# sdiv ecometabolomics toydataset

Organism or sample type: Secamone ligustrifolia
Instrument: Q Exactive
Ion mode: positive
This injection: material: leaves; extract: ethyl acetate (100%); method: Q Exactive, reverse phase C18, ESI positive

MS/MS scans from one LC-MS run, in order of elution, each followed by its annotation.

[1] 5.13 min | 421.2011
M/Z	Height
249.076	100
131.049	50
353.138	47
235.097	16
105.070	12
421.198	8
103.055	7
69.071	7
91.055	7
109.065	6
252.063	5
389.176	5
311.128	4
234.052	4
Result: The ion is C26H29O5+.
Assigned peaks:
- 69.071 C5H9+
- 91.055 C7H7+
- 103.055 C8H7+
- 105.070 C8H9+
- 109.065 C7H9O+
- 131.049 C9H7O+
- 235.097 C13H15O4+
- 249.076 C13H13O5+
- 311.128 C19H19O4+
- 353.138 C21H21O5+ (C5H8 lost)
- 389.176 C25H25O4+ (CH4O lost)
- 421.198 C26H29O5+ (precursor)

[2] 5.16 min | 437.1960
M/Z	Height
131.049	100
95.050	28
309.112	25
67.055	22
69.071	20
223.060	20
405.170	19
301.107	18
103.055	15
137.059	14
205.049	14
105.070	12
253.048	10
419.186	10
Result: Ion C26H29O6+, likely [M+H]+ of C26H28O6; structure open.
Assigned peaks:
- 67.055 C5H7+
- 69.071 C5H9+
- 95.050 C6H7O+
- 103.055 C8H7+
- 105.070 C8H9+
- 131.049 C9H7O+
- 137.059 C8H9O2+
- 309.112 C19H17O4+
- 405.170 C25H25O5+ (CH4O lost)
- 419.186 C26H27O5+ (H2O lost)

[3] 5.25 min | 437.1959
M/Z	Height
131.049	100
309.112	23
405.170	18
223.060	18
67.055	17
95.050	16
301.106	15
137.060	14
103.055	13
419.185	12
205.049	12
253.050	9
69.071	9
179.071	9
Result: Ion C26H29O6+, likely [M+H]+ of C26H28O6; structure open.
Assigned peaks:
- 67.055 C5H7+
- 69.071 C5H9+
- 95.050 C6H7O+
- 103.055 C8H7+
- 131.049 C9H7O+
- 137.060 C8H9O2+
- 179.071 C10H11O3+
- 253.050 C15H9O4+
- 405.170 C25H25O5+ (CH4O lost)

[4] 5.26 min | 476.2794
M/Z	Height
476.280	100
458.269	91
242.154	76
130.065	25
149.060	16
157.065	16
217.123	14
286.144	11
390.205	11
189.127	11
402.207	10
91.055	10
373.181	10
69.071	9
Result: The ion is C30H38NO4+.
Assigned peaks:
- 69.071 C5H9+
- 91.055 C7H7+
- 130.065 C9H8N+
- 149.060 C9H9O2+
- 157.065 C11H9O+
- 189.127 C13H17O+
- 217.123 C14H17O2+
- 242.154 C16H20NO+
- 286.144 C17H20NO3+
- 373.181 C25H25O3+
- 402.207 C26H28NO3+ (C4H10O lost)
- 458.269 C30H36NO3+ (H2O lost)
- 476.280 C30H38NO4+ (precursor)

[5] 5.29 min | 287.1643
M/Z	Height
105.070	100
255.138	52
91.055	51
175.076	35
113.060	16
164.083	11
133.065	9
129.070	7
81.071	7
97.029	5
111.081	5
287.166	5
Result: The ion is C18H23O3+.
Assigned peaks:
- 81.071 C6H9+
- 91.055 C7H7+
- 97.029 C5H5O2+
- 105.070 C8H9+
- 111.081 C7H11O+
- 113.060 C6H9O2+
- 129.070 C10H9+
- 133.065 C9H9O+
- 164.083 C10H12O2+•
- 175.076 C11H11O2+
- 255.138 C17H19O2+ (CH4O lost)
- 287.166 C18H23O3+ (precursor)

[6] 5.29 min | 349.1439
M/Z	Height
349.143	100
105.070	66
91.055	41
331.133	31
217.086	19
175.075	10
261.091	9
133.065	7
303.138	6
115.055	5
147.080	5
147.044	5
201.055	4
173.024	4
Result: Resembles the [M+H]+ spectrum of 2',6'-dihydroxy-4'-methoxydihydrochalcone (COc1cc(O)c(C(=O)CCc2ccccc2)c(O)c1, m/z 273.1121); the precursor differs by +C6H4. Likely C22H20O4, observed as [M+H]+. The scaffold is a hypothesis.
Assigned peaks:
- 91.055 C7H7+
- 105.070 C8H9+
- 115.055 C9H7+
- 133.065 C9H9O+
- 217.086 C13H13O3+
- 331.133 C22H19O3+ (H2O lost)
- 349.143 C22H21O4+ (precursor)

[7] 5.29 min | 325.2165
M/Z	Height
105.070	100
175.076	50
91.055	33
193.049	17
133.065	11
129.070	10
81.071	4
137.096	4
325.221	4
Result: The ion is C22H29O2+.
Assigned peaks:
- 81.071 C6H9+
- 91.055 C7H7+
- 105.070 C8H9+
- 129.070 C10H9+
- 133.065 C9H9O+
- 137.096 C9H13O+
- 175.076 C11H11O2+
- 325.221 C22H29O2+ (precursor)

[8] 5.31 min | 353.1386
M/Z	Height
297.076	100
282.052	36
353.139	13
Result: The ion is C21H21O5+.
Assigned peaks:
- 282.052 C16H10O5+•
- 297.076 C17H13O5+ (C4H8 lost)
- 353.139 C21H21O5+ (precursor)
